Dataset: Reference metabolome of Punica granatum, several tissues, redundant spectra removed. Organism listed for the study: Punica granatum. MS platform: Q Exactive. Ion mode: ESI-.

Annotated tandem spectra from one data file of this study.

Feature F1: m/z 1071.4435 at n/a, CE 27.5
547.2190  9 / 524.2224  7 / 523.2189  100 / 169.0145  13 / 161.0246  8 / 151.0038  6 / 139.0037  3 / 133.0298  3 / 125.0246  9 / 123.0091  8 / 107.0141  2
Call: No annotation.

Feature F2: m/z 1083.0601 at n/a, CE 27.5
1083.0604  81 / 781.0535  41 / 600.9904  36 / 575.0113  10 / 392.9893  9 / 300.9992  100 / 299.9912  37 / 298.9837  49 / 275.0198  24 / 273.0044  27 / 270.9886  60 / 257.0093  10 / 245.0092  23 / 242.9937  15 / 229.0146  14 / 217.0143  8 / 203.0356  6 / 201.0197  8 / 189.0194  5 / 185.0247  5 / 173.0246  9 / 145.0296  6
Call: Composition C48H27O30-; not identified further. Class: Tannins. (p = 0.94).
Assigned peaks: 145.0296 = C9H5O2-; 203.0356 = C11H7O4-; 275.0198 = C13H7O7-; 1083.0604 = C48H27O30- precursor

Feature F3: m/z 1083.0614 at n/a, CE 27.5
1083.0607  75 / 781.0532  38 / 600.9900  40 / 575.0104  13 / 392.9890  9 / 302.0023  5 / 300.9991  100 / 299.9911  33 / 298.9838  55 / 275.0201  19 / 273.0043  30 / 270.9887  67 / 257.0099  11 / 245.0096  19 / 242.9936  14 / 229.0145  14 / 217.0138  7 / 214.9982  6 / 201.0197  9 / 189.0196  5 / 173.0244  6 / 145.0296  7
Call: Composition C48H27O30-; not identified further. Class: Tannins. (p = 0.94).
Assigned peaks: 145.0296 = C9H5O2-; 275.0201 = C13H7O7-; 1083.0607 = C48H27O30- precursor

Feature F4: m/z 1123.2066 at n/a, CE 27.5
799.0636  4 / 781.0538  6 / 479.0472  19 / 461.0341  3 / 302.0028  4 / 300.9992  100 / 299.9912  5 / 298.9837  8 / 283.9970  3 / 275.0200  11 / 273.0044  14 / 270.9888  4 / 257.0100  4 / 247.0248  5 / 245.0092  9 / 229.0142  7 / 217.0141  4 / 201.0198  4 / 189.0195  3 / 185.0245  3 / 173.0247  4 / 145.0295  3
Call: Unassigned.

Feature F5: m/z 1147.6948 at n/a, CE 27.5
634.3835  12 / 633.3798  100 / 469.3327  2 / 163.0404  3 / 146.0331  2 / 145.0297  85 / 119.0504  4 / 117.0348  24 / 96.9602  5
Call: Unassigned.

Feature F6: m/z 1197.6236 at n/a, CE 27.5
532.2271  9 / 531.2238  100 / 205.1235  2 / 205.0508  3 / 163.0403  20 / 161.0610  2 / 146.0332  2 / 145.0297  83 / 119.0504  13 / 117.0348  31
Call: No confident match or formula.
